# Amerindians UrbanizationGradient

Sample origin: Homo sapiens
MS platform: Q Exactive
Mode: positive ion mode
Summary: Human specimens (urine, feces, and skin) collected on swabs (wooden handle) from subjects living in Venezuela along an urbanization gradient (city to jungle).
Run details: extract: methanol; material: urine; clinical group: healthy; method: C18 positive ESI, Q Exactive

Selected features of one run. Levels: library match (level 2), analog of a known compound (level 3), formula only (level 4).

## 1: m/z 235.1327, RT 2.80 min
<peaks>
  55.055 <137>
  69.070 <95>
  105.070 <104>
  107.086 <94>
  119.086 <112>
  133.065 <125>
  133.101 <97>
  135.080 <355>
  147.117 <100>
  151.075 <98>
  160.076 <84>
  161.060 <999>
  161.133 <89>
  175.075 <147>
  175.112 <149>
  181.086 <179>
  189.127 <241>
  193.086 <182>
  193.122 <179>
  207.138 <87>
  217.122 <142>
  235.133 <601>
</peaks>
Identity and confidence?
Ion formula C14H19O3+; adduct and structure open. Confidence 1.00.
Annotated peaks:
55.055: C4H7+
69.070: C5H9+
105.070: C8H9+
107.086: C8H11+
119.086: C9H11+
133.065: C9H9O+
133.101: C10H13+
135.080: C9H11O+
147.117: C11H15+ (loss of C3H4O3)
151.075: C9H11O2+ (loss of C5H8O)
161.060: C10H9O2+ (loss of C4H10O)
161.133: C12H17+ (loss of C2H2O3)
175.075: C11H11O2+ (loss of C3H8O)
175.112: C12H15O+ (loss of C2H4O2)
181.086: C10H13O3+ (loss of C4H6)
189.127: C13H17O+ (loss of CH2O2)
193.086: C11H13O3+ (loss of C3H6)
193.122: C12H17O2+ (loss of C2H2O)
207.138: C13H19O2+ (loss of CO)
217.122: C14H17O2+ (loss of H2O)
235.133: C14H19O3+ (precursor)

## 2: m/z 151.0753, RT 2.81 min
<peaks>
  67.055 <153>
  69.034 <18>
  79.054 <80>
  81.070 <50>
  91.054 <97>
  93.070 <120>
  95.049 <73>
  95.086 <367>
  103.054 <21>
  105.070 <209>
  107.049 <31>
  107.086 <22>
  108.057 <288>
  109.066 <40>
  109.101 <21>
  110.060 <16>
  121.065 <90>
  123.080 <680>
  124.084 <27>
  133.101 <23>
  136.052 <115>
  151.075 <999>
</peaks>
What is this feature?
Ion formula C9H11O2+; adduct and structure open. Possibly formed in the source. Confidence 1.00.
Annotated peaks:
67.055: C5H7+ (loss of C4H4O2)
79.054: C6H7+ (loss of C3H4O2)
81.070: C6H9+ (loss of C3H2O2)
91.054: C7H7+ (loss of C2H4O2)
93.070: C7H9+ (loss of C2H2O2)
95.049: C6H7O+ (loss of C3H4O)
95.086: C7H11+ (loss of C2O2)
105.070: C8H9+ (loss of CH2O2)
107.049: C7H7O+ (loss of C2H4O)
108.057: C7H8O+•
109.066: C7H9O+ (loss of C2H2O)
121.065: C8H9O+ (loss of CH2O)
123.080: C8H11O+ (loss of CO)
136.052: C8H8O2+•
151.075: C9H11O2+ (precursor)

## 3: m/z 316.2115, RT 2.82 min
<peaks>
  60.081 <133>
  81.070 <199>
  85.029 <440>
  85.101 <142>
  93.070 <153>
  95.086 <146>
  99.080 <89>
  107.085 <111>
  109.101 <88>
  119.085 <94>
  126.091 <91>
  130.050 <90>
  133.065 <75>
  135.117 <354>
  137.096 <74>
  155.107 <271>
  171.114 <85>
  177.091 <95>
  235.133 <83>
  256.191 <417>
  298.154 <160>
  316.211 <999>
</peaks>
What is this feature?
CAR 9:1;O, C16H29NO5, [M+H]+; acylcarnitine by its class-specific fragments.
Annotated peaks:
60.081: C3H10N+
81.070: C6H9+
85.029: C4H5O2+
85.101: C6H13+
93.070: C7H9+
95.086: C7H11+
99.080: C6H11O+
107.085: C8H11+
109.101: C8H13+
119.085: C9H11+
126.091: C7H12NO+
130.050: C5H8NO3+
133.065: C9H9O+
135.117: C10H15+
137.096: C9H13O+
155.107: C9H15O2+
235.133: C14H19O3+ (loss of C2H11NO2)
256.191: C14H26NO3+ (loss of C2H4O2)
316.211: C16H30NO5+ (precursor)

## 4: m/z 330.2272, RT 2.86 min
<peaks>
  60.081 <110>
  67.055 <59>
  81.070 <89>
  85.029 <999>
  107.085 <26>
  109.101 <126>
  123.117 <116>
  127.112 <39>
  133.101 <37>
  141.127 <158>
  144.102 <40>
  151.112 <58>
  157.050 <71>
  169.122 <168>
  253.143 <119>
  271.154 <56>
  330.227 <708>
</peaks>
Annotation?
Fragments are those of a acylcarnitine. Mass fits CAR 10:1;O, C17H31NO5, as [M+H]+. Only the carbons, unsaturation and extra oxygens of the chain are known.
Annotated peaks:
60.081: C3H10N+
67.055: C5H7+
81.070: C6H9+
85.029: C4H5O2+
109.101: C8H13+
123.117: C9H15+
141.127: C9H17O+
144.102: C7H14NO2+
151.112: C10H15O+
157.050: C7H9O4+
169.122: C10H17O2+
253.143: C14H21O4+ (loss of C3H11NO)
271.154: C14H23O5+ (loss of C3H9N)
330.227: C17H32NO5+ (precursor)

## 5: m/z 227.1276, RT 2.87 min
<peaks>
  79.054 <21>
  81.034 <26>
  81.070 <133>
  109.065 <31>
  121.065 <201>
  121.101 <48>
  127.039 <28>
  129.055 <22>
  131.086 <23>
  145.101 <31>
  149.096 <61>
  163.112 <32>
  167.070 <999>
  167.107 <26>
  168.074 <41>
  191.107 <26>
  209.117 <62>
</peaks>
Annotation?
Ion formula C12H19O4+; adduct and structure open. Possibly formed in the source. Confidence 1.00.
Annotated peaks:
81.070: C6H9+
121.065: C8H9O+
121.101: C9H13+
149.096: C10H13O+ (loss of C2H6O3)
167.070: C9H11O3+ (loss of C3H8O)
209.117: C12H17O3+ (loss of H2O)

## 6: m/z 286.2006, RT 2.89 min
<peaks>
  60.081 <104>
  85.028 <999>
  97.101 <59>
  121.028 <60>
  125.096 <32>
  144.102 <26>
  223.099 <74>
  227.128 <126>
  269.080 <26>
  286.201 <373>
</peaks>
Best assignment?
Ion formula C15H28NO4+; adduct and structure open. Confidence 1.00.
Annotated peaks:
60.081: C3H10N+
85.028: C4H5O2+
97.101: C7H13+
121.028: C7H5O2+
227.128: C12H19O4+ (loss of C3H9N)
286.201: C15H28NO4+ (precursor)

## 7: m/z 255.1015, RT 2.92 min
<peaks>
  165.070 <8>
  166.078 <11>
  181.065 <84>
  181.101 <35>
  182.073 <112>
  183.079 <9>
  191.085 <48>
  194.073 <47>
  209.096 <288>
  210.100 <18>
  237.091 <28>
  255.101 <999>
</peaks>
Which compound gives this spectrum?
Ion formula C16H15O3+; adduct and structure open. Possibly formed in the source. Confidence 1.00.
Annotated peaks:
181.065: C13H9O+ (loss of C3H6O2)
181.101: C14H13+ (loss of C2H2O3)
182.073: C13H10O+•
191.085: C15H11+ (loss of CH2O2 + H2O)
194.073: C14H10O+•
209.096: C15H13O+ (loss of CH2O2)
237.091: C16H13O2+ (loss of H2O)
255.101: C16H15O3+ (precursor)

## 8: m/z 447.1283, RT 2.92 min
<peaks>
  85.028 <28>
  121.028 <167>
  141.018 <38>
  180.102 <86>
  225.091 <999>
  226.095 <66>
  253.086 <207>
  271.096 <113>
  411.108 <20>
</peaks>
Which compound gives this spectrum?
C22H23O10+; most likely C22H22O10 as [M+H]+. No structure assigned. Confidence 0.97.
Annotated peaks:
121.028: C7H5O2+
225.091: C15H13O2+
253.086: C16H13O3+
271.096: C16H15O4+

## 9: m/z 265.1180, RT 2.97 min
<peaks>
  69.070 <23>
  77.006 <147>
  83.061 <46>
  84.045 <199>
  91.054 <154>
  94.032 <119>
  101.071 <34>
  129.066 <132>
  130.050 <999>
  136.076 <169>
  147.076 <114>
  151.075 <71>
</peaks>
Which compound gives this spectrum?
Putatively Phenylacetylglutamine (C13H16N2O4, [M+H]+): NC(=O)CCC(NC(=O)Cc1ccccc1)C(=O)O.
Annotated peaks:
83.061: C4H7N2+
84.045: C4H6NO+
91.054: C7H7+ benzyl/tropylium
101.071: C4H9N2O+
129.066: C5H9N2O2+
130.050: C5H8NO3+ (piece *C(CCC(N)=O)C(=O)O)
136.076: C8H10NO+ (piece *NC(=O)Cc1ccccc1)
147.076: C5H11N2O3+ (piece *NC(CCC(N)=O)C(=O)O)

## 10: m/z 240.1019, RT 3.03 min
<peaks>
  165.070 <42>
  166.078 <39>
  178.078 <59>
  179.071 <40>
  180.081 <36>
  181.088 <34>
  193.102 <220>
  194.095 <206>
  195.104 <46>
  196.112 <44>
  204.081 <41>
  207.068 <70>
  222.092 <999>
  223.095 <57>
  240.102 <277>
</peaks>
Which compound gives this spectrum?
Ion formula C15H14NO2+; adduct and structure open. Confidence 0.99.
Annotated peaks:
165.070: C13H9+ (loss of C2H5NO2)
196.112: C14H14N+ (loss of CO2)
204.081: C15H10N+ (loss of 2 H2O)
222.092: C15H12NO+ (loss of H2O)
240.102: C15H14NO2+ (precursor)

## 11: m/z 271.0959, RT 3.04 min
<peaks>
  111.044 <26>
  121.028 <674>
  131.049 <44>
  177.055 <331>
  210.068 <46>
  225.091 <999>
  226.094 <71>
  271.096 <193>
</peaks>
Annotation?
Ion formula C16H15O4+; adduct and structure open. Confidence 1.00.
Annotated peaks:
121.028: C7H5O2+
131.049: C9H7O+
177.055: C10H9O3+ (loss of C6H6O)
225.091: C15H13O2+ (loss of CH2O2)
271.096: C16H15O4+ (precursor)

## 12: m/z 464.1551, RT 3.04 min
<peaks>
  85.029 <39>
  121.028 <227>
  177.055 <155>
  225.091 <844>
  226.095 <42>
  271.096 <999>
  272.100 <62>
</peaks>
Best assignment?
C22H26NO10+; most likely C22H22O10 as [M+NH4]+. No structure assigned. Confidence 1.00.
Annotated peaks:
121.028: C7H5O2+
177.055: C10H9O3+
225.091: C15H13O2+
271.096: C16H15O4+

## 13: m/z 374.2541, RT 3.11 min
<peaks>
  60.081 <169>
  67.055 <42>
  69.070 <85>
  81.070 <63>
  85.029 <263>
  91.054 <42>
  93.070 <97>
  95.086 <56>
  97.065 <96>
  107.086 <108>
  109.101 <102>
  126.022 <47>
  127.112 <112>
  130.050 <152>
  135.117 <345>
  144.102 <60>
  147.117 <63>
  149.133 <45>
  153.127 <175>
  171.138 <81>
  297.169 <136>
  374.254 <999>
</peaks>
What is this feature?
[M+H]+ of CAR 12:1;O2, C19H35NO6 (rule-based lipid annotation). The places of the oxygens and of any double bond are not determined.
Annotated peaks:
60.081: C3H10N+
67.055: C5H7+
69.070: C5H9+
81.070: C6H9+
85.029: C4H5O2+
91.054: C7H7+
93.070: C7H9+
95.086: C7H11+
97.065: C6H9O+
107.086: C8H11+
109.101: C8H13+
127.112: C8H15O+
130.050: C5H8NO3+
135.117: C10H15+
144.102: C7H14NO2+
147.117: C11H15+
149.133: C11H17+
153.127: C10H17O+
171.138: C10H19O2+
297.169: C16H25O5+ (loss of C3H11NO)
374.254: C19H36NO6+ (precursor)

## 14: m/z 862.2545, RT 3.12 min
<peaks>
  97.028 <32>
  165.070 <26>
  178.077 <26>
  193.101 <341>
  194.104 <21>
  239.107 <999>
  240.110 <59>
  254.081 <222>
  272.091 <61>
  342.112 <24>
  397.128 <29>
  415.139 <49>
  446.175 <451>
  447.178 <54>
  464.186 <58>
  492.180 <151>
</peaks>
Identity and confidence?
Unassigned.

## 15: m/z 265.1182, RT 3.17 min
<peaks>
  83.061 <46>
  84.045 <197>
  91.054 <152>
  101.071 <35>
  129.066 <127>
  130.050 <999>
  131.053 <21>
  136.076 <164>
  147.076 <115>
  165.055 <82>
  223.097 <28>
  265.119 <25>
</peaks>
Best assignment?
Putatively Phenylacetylglutamine (C13H16N2O4, [M+H]+): NC(=O)CCC(NC(=O)Cc1ccccc1)C(=O)O No standard was run, so an isomer is possible.
Annotated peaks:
83.061: C4H7N2+
84.045: C4H6NO+
91.054: C7H7+ benzyl/tropylium
101.071: C4H9N2O+
129.066: C5H9N2O2+
130.050: C5H8NO3+ (piece *C(CCC(N)=O)C(=O)O)
136.076: C8H10NO+ (piece *NC(=O)Cc1ccccc1)
147.076: C5H11N2O3+ (piece *NC(CCC(N)=O)C(=O)O)
265.119: C13H17N2O4+ (precursor)

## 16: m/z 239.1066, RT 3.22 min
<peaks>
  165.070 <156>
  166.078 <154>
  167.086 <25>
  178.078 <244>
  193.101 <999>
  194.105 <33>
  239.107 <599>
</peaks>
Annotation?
Ion formula C16H15O2+; adduct and structure open. Class: Fluorenes. Confidence 1.00.
Annotated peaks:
165.070: C13H9+ (loss of C3H6O2)
166.078: C13H10+•
178.078: C14H10+•
193.101: C15H13+ (loss of CH2O2)
239.107: C16H15O2+ (precursor)

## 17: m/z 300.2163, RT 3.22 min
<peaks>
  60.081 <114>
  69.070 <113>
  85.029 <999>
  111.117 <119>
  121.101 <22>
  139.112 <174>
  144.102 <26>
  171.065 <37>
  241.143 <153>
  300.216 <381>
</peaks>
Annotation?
CAR 9:1, C16H29NO4, [M+H]+; acylcarnitine by its class-specific fragments.
Annotated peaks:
60.081: C3H10N+
69.070: C5H9+
85.029: C4H5O2+
111.117: C8H15+
139.112: C9H15O+
241.143: C13H21O4+ (loss of C3H9N)
300.216: C16H30NO4+ (precursor)

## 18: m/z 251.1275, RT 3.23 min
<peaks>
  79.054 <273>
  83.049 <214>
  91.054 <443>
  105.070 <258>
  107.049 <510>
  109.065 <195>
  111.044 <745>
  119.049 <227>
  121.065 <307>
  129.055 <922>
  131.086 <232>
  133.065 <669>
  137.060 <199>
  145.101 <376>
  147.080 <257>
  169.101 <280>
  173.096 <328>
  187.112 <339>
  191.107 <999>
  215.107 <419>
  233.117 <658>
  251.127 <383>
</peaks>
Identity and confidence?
Ion formula C14H19O4+; adduct and structure open. Confidence 0.99.
Annotated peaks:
79.054: C6H7+
83.049: C5H7O+
91.054: C7H7+
105.070: C8H9+
107.049: C7H7O+
109.065: C7H9O+
111.044: C6H7O2+
119.049: C8H7O+
121.065: C8H9O+
129.055: C6H9O3+
131.086: C10H11+
133.065: C9H9O+
137.060: C8H9O2+
145.101: C11H13+
147.080: C10H11O+
169.101: C13H13+ (loss of CH6O4)
173.096: C12H13O+ (loss of C2H6O3)
187.112: C13H15O+ (loss of CH2O2 + H2O)
191.107: C12H15O2+ (loss of C2H4O2)
215.107: C14H15O2+ (loss of 2 H2O)
233.117: C14H17O3+ (loss of H2O)
251.127: C14H19O4+ (precursor)

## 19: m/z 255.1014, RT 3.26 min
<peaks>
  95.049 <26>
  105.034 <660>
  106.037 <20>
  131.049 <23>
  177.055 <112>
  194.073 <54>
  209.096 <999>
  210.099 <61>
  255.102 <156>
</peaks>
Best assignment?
[M+H]+, C16H14O3, CC(C(=O)O)c1cccc(C(=O)c2ccccc2)c1, Ketoprofen [level 2].
Annotated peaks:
105.034: C7H5O+ benzoyl
131.049: C9H7O+
177.055: C10H9O3+ (piece *C(=O)c1cccc(C(C)C(=O)O)c1)
209.096: C15H13O+ (loss of CH2O2)
255.102: C16H15O3+ (precursor)

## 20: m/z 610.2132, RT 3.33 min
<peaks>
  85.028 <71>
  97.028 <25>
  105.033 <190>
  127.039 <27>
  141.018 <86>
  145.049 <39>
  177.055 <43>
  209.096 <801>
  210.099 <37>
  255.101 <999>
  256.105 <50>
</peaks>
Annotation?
C28H36NO14+; most likely C28H32O14 as [M+NH4]+. No structure assigned. Another ion of the same compound would help confirm this. Confidence 0.91.
Annotated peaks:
85.028: C4H5O2+
105.033: C7H5O+
141.018: C6H5O4+
177.055: C10H9O3+
209.096: C15H13O+
255.101: C16H15O3+

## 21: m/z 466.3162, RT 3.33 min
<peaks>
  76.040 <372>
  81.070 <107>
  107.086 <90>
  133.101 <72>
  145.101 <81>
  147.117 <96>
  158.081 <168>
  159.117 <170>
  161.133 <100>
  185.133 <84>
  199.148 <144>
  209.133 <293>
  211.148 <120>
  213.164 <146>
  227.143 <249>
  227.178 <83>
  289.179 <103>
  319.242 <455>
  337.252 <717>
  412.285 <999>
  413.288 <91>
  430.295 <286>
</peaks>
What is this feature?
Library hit: glycocholic acid; C26H43NO6; [M+H]+; CC(CCC(=O)NCC(=O)O)C1CCC2C3C(O)CC4CC(O)CCC4(C)C3CC(O)C12C. Regioisomers cannot be ruled out by MS2.
Annotated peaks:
76.040: C2H6NO2+
81.070: C6H9+
107.086: C8H11+
133.101: C10H13+
145.101: C11H13+
147.117: C11H15+
158.081: C7H12NO3+ (piece *C(C)CCC(=O)NCC(=O)O)
159.117: C12H15+
161.133: C12H17+
185.133: C14H17+
199.148: C15H19+
209.133: C16H17+
211.148: C16H19+
213.164: C16H21+
227.143: C16H19O+
319.242: C24H31+
337.252: C24H33O+
412.285: C26H38NO3+ (loss of 3 H2O)
430.295: C26H40NO4+ (loss of 2 H2O)

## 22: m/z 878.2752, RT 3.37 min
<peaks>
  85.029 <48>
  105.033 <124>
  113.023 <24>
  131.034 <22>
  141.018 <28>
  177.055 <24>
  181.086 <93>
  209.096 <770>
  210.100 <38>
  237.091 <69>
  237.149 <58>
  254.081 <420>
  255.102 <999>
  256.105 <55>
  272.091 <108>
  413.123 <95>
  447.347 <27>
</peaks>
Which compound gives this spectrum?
Not annotated.

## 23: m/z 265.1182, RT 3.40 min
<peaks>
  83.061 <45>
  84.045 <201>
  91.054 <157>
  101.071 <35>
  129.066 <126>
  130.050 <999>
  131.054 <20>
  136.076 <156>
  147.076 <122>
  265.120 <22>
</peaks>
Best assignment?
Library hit: Phenylacetylglutamine; C13H16N2O4; [M+H]+; NC(=O)CCC(NC(=O)Cc1ccccc1)C(=O)O.
Annotated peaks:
83.061: C4H7N2+
84.045: C4H6NO+
91.054: C7H7+ benzyl/tropylium
101.071: C4H9N2O+
129.066: C5H9N2O2+
130.050: C5H8NO3+ (piece *C(CCC(N)=O)C(=O)O)
136.076: C8H10NO+ (piece *NC(=O)Cc1ccccc1)
147.076: C5H11N2O3+ (piece *NC(CCC(N)=O)C(=O)O)
265.120: C13H17N2O4+ (precursor)

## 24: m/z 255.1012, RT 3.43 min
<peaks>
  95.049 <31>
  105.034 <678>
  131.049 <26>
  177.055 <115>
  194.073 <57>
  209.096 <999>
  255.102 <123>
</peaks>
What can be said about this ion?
[M+H]+, C16H14O3, CC(C(=O)O)c1cccc(C(=O)c2ccccc2)c1, Ketoprofen [level 2] Regioisomers cannot be ruled out by MS2. Possibly an in-source product of 22.
Annotated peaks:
105.034: C7H5O+ benzoyl
131.049: C9H7O+
177.055: C10H9O3+ (piece *C(=O)c1cccc(C(C)C(=O)O)c1)
209.096: C15H13O+ (loss of CH2O2)
255.102: C16H15O3+ (precursor)

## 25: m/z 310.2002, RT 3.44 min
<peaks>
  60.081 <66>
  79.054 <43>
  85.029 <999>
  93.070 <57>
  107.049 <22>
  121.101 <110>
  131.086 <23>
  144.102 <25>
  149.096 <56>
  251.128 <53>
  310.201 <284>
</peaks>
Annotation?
Level 3: CAR 10:3 | C17H27NO4 | [M+H]+. Double-bond position and branching are not determined.
Annotated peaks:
60.081: C3H10N+
79.054: C6H7+
85.029: C4H5O2+
93.070: C7H9+
121.101: C9H13+
149.096: C10H13O+
251.128: C14H19O4+ (loss of C3H9N)
310.201: C17H28NO4+ (precursor)
